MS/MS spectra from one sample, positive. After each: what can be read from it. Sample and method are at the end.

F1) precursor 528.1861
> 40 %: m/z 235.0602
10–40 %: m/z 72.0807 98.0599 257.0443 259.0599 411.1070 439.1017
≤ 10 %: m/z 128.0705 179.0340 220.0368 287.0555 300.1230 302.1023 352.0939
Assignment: The ion is C27H30NO10+. Estimated probability 0.97. RT 571 s.
Peaks: 72.0807 C4H10N+; 98.0599 C5H8NO+; 128.0705 C6H10NO2+; 179.0340 C9H7O4+; 235.0602 C12H11O5+; 257.0443 C14H9O5+; 259.0599 C14H11O5+; 287.0555 C15H11O6+; 300.1230 C17H18NO4+; 302.1023 C16H16NO5+; 411.1070 C22H19O8+; 439.1017 C23H19O9+ (loss of C4H11NO)

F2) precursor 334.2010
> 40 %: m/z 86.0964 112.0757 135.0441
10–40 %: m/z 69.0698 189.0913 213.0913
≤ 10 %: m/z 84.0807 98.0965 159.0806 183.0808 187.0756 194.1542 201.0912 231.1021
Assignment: Likely formula C19H27NO4 ([M+H]+, ion C19H28NO4+). Likely class: Benzodioxoles. Estimated probability 0.99. RT 572 s.
Peaks: 69.0698 C5H9+; 84.0807 C5H10N+; 86.0964 C5H12N+; 112.0757 C6H10NO+; 135.0441 C8H7O2+; 159.0806 C11H11O+; 183.0808 C13H11O+; 187.0756 C12H11O2+; 189.0913 C12H13O2+; 194.1542 C12H20NO+; 201.0912 C13H13O2+
Ranked candidates for C19H27NO4 [M+H]+: O=C(CC(O)CCCCc1ccc2c(c1)OCO2)N1CCCCC1 (in silico): 0.06; O=C(CCCC(CO)Cc1ccc2c(c1)OCO2)N1CCCCC1 (in silico): 0.06; O=C(CCCCC(O)Cc1ccc2c(c1)OCO2)N1CCCCC1 (in silico): 0.05; none of these: 0.83

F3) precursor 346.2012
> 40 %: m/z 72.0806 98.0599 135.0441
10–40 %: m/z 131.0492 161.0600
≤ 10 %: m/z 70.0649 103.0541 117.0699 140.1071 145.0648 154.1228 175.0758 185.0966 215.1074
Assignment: The ion is C20H28NO4+. Likely class: Benzodioxoles. Estimated probability 1.00. RT 580 s.
Peaks: 70.0649 C4H8N+; 72.0806 C4H10N+; 98.0599 C5H8NO+; 117.0699 C9H9+; 131.0492 C9H7O+; 135.0441 C8H7O2+; 140.1071 C8H14NO+; 161.0600 C10H9O2+; 175.0758 C11H11O2+

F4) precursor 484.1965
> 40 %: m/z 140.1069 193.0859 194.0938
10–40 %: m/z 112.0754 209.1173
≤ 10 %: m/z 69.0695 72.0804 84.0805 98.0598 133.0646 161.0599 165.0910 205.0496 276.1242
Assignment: Ion formula probably C26H30NO8+. Estimated probability 0.51. RT 583 s.
Peaks: 69.0695 C5H9+; 72.0804 C4H10N+; 84.0805 C5H10N+; 98.0598 C5H8NO+; 112.0754 C6H10NO+; 133.0646 C9H9O+; 140.1069 C8H14NO+; 161.0599 C10H9O2+; 165.0910 C10H13O2+; 193.0859 C11H13O3+; 194.0938 C11H14O3+•; 205.0496 C11H9O4+; 209.1173 C12H17O3+

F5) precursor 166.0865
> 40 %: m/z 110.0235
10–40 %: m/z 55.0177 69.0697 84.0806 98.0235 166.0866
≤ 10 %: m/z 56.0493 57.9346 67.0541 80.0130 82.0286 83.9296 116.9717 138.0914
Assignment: The ion is C9H12NO2+. Estimated probability 0.99. RT 585 s.
Peaks: 55.0177 C3H3O+; 69.0697 C5H9+ (loss of C4H3NO2); 80.0130 C4H2NO+ (loss of C5H10O); 82.0286 C4H4NO+ (loss of C5H8O); 84.0806 C5H10N+ (loss of C4H2O2); 98.0235 C4H4NO2+ (loss of C5H8); 110.0235 C5H4NO2+ (loss of C4H8); 166.0866 C9H12NO2+ (precursor)
Ranked candidates for C9H13NO3 [M+H-H2O]+: 4-oxo-4-piperidin-1-ylbut-2-enoic acid, O=C(O)C=CC(=O)N1CCCCC1: 0.24; none of these: 0.76

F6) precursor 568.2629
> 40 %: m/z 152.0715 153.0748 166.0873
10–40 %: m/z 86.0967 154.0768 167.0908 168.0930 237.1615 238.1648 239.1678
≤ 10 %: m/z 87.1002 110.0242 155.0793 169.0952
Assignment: No confident match or formula. RT 587 s.

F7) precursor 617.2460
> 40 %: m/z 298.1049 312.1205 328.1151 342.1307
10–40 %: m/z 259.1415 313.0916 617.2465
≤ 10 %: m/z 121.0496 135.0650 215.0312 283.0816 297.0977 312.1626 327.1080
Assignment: No annotation. RT 588 s.

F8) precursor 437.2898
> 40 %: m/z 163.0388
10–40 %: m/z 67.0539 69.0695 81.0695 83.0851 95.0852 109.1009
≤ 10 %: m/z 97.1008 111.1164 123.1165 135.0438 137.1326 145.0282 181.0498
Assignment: Likely formula C25H40O6 ([M+H]+, ion C25H41O6+). Likely class: Fatty Acyls. Estimated probability 0.98. RT 594 s.
Peaks: 67.0539 C5H7+; 69.0695 C5H9+; 81.0695 C6H9+; 83.0851 C6H11+; 95.0852 C7H11+; 97.1008 C7H13+; 109.1009 C8H13+; 123.1165 C9H15+; 163.0388 C9H7O3+; 181.0498 C9H9O4+

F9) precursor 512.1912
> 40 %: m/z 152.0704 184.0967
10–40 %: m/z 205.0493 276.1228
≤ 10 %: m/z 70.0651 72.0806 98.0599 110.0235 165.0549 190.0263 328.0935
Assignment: Formula only (level 4): ion C27H30NO9+; adduct uncertain. RT 594 s.
Peaks: 98.0599 C5H8NO+; 110.0235 C5H4NO2+; 152.0704 C8H10NO2+; 184.0967 C9H14NO3+; 205.0493 C11H9O4+; 276.1228 C15H18NO4+

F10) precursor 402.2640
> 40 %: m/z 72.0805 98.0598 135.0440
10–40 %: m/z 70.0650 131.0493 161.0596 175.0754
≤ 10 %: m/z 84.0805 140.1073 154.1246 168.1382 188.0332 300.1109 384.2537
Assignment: Likely formula C24H35NO4 ([M+H]+, ion C24H36NO4+). Likely class: Benzodioxoles. Estimated probability 0.99. RT 596 s.
Peaks: 70.0650 C4H8N+; 72.0805 C4H10N+; 84.0805 C5H10N+; 98.0598 C5H8NO+; 131.0493 C9H7O+; 135.0440 C8H7O2+; 140.1073 C8H14NO+; 161.0596 C10H9O2+; 168.1382 C10H18NO+; 175.0754 C11H11O2+; 384.2537 C24H34NO3+ (loss of H2O)

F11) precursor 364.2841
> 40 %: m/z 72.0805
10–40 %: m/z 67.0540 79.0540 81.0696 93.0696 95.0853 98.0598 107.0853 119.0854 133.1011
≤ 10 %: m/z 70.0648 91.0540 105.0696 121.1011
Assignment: Likely formula C22H37NO3 ([M+H]+, ion C22H38NO3+). Estimated probability 0.73. RT 597 s.
Peaks: 67.0540 C5H7+; 70.0648 C4H8N+; 72.0805 C4H10N+; 79.0540 C6H7+; 81.0696 C6H9+; 91.0540 C7H7+; 93.0696 C7H9+; 95.0853 C7H11+; 98.0598 C5H8NO+; 105.0696 C8H9+; 107.0853 C8H11+; 119.0854 C9H11+; 121.1011 C9H13+; 133.1011 C10H13+

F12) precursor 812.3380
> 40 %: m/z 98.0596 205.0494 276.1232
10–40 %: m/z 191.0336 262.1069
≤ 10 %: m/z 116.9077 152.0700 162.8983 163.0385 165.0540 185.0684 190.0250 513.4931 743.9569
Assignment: No confident match or formula. RT 599 s.

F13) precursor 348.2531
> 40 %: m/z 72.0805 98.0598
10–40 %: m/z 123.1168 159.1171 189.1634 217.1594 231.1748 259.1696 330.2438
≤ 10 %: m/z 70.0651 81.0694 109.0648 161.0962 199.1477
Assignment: The ion is C21H34NO3+. Estimated probability 0.99. RT 601 s.
Peaks: 70.0651 C4H8N+; 72.0805 C4H10N+; 81.0694 C6H9+; 98.0598 C5H8NO+; 109.0648 C7H9O+; 123.1168 C9H15+; 159.1171 C12H15+; 161.0962 C11H13O+; 189.1634 C14H21+; 199.1477 C15H19+; 231.1748 C16H23O+; 259.1696 C17H23O2+ (loss of C4H11NO)

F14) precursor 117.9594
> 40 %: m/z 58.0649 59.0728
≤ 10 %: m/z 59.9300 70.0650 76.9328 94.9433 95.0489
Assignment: No annotation. RT 605 s.

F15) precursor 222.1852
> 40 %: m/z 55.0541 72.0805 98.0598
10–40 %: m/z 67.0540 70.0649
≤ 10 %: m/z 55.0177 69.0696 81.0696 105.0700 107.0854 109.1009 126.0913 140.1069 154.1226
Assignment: The ion is C14H24NO+. Likely class: Pyrrolidines. Estimated probability 1.00. RT 605 s.
Peaks: 55.0541 C4H7+; 67.0540 C5H7+; 69.0696 C5H9+; 70.0649 C4H8N+; 72.0805 C4H10N+; 81.0696 C6H9+; 98.0598 C5H8NO+; 109.1009 C8H13+; 140.1069 C8H14NO+ (loss of C6H10)

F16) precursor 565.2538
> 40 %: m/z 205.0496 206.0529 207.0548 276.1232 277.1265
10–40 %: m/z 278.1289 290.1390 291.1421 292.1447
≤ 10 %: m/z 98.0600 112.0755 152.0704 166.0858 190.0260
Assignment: Unassigned. RT 606 s.

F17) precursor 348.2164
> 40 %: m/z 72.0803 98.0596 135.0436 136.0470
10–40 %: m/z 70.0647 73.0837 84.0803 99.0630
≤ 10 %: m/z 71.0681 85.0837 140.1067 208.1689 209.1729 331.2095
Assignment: Likely formula C20H29NO4 ([M+H]+, ion C20H30NO4+). Likely class: Benzodioxoles. Estimated probability 0.95. RT 607 s.
Peaks: 70.0647 C4H8N+; 72.0803 C4H10N+; 84.0803 C5H10N+; 98.0596 C5H8NO+; 135.0436 C8H7O2+

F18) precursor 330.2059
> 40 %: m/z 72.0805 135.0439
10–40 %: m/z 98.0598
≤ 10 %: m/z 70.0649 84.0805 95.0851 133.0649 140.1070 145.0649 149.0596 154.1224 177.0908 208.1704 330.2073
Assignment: The ion is C20H28NO3+. Likely class: Benzodioxoles. Estimated probability 1.00. RT 607 s.
Peaks: 70.0649 C4H8N+; 72.0805 C4H10N+; 84.0805 C5H10N+; 98.0598 C5H8NO+; 135.0439 C8H7O2+; 330.2073 C20H28NO3+ (precursor)

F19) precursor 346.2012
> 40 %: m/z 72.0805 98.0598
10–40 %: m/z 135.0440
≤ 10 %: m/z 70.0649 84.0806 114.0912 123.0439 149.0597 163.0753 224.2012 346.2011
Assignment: The ion is C20H28NO4+. Likely class: Benzodioxoles. Estimated probability 1.00. RT 609 s.
Peaks: 70.0649 C4H8N+; 72.0805 C4H10N+; 98.0598 C5H8NO+; 114.0912 C6H12NO+; 123.0439 C7H7O2+; 135.0440 C8H7O2+; 346.2011 C20H28NO4+ (precursor)

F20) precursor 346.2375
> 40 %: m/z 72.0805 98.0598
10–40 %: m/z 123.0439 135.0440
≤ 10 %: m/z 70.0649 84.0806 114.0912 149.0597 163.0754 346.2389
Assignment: Likely formula C21H31NO3 ([M+H]+, ion C21H32NO3+). Estimated probability 0.97. RT 609 s.
Peaks: 70.0649 C4H8N+; 72.0805 C4H10N+; 98.0598 C5H8NO+; 114.0912 C6H12NO+; 123.0439 C7H7O2+; 135.0440 C8H7O2+; 346.2389 C21H32NO3+ (precursor)
Ranked candidates for C21H31NO3 [M+H]+: O=C(CCCCCCCCC=Cc1ccc(O)c(O)c1)N1CCCC1 (in silico): 0.21; O=C(CCCCCCCCCc1ccc2c(c1)OCO2)N1CCCC1 (in silico): 0.04; none of these: 0.75

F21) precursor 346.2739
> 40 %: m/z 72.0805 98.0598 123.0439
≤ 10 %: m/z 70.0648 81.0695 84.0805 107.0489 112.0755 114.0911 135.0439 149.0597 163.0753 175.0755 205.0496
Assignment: Likely formula C22H35NO2 ([M+H]+, ion C22H36NO2+). Estimated probability 0.94. RT 610 s.
Peaks: 70.0648 C4H8N+; 72.0805 C4H10N+; 98.0598 C5H8NO+; 123.0439 C7H7O2+; 135.0439 C8H7O2+; 149.0597 C9H9O2+; 163.0753 C10H11O2+

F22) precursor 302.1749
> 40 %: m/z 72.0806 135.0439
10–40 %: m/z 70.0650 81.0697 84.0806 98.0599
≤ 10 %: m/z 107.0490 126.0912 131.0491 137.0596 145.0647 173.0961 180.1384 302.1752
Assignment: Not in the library, but it fragments like piperettine (O=C(CCCCC=Cc1ccc2c(c1)OCO2)N1CCCCC1) offset by -14.0157 = -CH2. 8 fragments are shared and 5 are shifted. Ion C18H24NO3+, neutral C18H23NO3. Likely change: one CH2 fewer (demethylated form or lower homolog). The scaffold is a hypothesis. RT 612 s.
Peaks: 70.0650 C4H8N+; 72.0806 C4H10N+; 81.0697 C6H9+; 84.0806 C5H10N+; 98.0599 C5H8NO+; 131.0491 C9H7O+; 135.0439 C8H7O2+; 137.0596 C8H9O2+; 145.0647 C10H9O+; 173.0961 C12H13O+; 180.1384 C11H18NO+; 302.1752 C18H24NO3+ (precursor)

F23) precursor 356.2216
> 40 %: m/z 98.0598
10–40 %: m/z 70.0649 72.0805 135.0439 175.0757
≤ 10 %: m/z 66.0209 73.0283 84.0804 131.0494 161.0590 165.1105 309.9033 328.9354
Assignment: The ion is C22H30NO3+. Likely class: Benzodioxoles. Estimated probability 1.00. RT 613 s.
Peaks: 70.0649 C4H8N+; 72.0805 C4H10N+; 98.0598 C5H8NO+; 135.0439 C8H7O2+; 161.0590 C10H9O2+; 175.0757 C11H11O2+

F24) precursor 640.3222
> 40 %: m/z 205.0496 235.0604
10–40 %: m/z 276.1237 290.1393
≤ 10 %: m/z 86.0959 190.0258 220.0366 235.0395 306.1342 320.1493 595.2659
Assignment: Unassigned. RT 613 s.

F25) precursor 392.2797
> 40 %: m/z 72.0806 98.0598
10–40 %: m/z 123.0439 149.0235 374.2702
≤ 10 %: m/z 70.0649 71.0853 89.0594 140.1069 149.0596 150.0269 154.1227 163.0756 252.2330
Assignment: Ion formula probably C23H38NO4+. Estimated probability 0.89. RT 614 s.
Peaks: 70.0649 C4H8N+; 72.0806 C4H10N+; 98.0598 C5H8NO+; 123.0439 C7H7O2+; 149.0235 C8H5O3+; 163.0756 C10H11O2+

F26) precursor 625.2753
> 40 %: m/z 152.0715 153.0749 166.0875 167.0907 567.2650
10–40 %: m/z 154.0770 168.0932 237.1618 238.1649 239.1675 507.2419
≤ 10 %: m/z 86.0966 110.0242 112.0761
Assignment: Not annotated. RT 615 s.

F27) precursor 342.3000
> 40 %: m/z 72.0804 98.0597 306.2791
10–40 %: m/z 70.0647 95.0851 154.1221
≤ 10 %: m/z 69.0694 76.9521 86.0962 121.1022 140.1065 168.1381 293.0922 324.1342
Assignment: Likely formula C20H39NO3 ([M+H]+, ion C20H40NO3+). Estimated probability 0.99. RT 617 s.
Peaks: 69.0694 C5H9+; 70.0647 C4H8N+; 72.0804 C4H10N+; 86.0962 C5H12N+; 95.0851 C7H11+; 98.0597 C5H8NO+; 140.1065 C8H14NO+; 154.1221 C9H16NO+; 168.1381 C10H18NO+; 306.2791 C20H36NO+ (loss of 2 H2O)

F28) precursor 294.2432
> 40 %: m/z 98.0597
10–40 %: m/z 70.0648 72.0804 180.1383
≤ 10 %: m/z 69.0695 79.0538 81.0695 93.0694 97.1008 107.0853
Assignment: The ion is C18H32NO2+. Estimated probability 0.97. RT 619 s.
Peaks: 70.0648 C4H8N+; 72.0804 C4H10N+; 98.0597 C5H8NO+; 180.1383 C11H18NO+

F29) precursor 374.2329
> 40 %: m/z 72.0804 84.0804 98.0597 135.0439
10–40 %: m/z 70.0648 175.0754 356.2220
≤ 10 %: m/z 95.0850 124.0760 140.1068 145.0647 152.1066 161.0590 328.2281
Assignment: Likely formula C22H31NO4 ([M+H]+, ion C22H32NO4+). Likely class: Benzodioxoles. Estimated probability 0.99. RT 619 s.
Peaks: 70.0648 C4H8N+; 72.0804 C4H10N+; 84.0804 C5H10N+; 98.0597 C5H8NO+; 135.0439 C8H7O2+; 140.1068 C8H14NO+; 161.0590 C10H9O2+; 175.0754 C11H11O2+; 356.2220 C22H30NO3+ (loss of H2O)
Ranked candidates for C22H31NO4 [M+H]+: O=C(CC(O)CCCCCCC=Cc1ccc2c(c1)OCO2)N1CCCC1 (in silico): 0.16; none of these: 0.84

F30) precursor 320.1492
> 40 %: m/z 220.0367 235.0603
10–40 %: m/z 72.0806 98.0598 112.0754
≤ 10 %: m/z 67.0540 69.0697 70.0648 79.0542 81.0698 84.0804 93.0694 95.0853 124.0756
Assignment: The ion is C17H22NO5+. Estimated probability 0.99. RT 627 s.
Peaks: 67.0540 C5H7+; 69.0697 C5H9+; 70.0648 C4H8N+; 72.0806 C4H10N+; 79.0542 C6H7+; 81.0698 C6H9+; 84.0804 C5H10N+; 93.0694 C7H9+; 95.0853 C7H11+; 98.0598 C5H8NO+; 112.0754 C6H10NO+; 124.0756 C7H10NO+; 220.0367 C11H8O5+•; 235.0603 C12H11O5+ (loss of C5H11N)

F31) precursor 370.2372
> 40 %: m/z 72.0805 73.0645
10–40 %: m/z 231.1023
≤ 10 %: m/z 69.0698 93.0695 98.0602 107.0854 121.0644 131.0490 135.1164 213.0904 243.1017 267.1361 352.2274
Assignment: Ion formula probably C23H32NO3+. Estimated probability 0.86. RT 627 s.
Peaks: 69.0698 C5H9+; 72.0805 C4H10N+; 73.0645 C4H9O+; 93.0695 C7H9+; 98.0602 C5H8NO+; 107.0854 C8H11+; 121.0644 C8H9O+; 131.0490 C9H7O+; 135.1164 C10H15+; 213.0904 C14H13O2+; 243.1017 C15H15O3+; 352.2274 C23H30NO2+ (loss of H2O)

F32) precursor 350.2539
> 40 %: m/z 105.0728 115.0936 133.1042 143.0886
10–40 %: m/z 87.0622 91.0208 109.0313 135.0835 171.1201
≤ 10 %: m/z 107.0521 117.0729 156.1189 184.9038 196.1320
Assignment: Unknown. RT 628 s.

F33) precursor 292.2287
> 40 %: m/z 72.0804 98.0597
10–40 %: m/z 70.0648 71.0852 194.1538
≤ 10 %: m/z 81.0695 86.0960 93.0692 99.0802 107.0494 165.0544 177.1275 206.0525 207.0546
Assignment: Likely formula C18H29NO2 ([M+H]+, ion C18H30NO2+). Estimated probability 0.91. RT 628 s.
Peaks: 70.0648 C4H8N+; 71.0852 C5H11+; 72.0804 C4H10N+; 98.0597 C5H8NO+; 194.1538 C12H20NO+ (loss of C6H10O)

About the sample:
Organism or sample type: Piper
MS platform: Orbitrap ID-X
Preparation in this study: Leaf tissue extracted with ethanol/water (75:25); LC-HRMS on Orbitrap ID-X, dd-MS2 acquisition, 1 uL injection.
Sample: extract: ethanol/water 75:25; material: leaf; method: LC-HRMS Orbitrap ID-X, dd-MS2, 1 uL injection
Study: Piper Plants LC-HRMS Screening
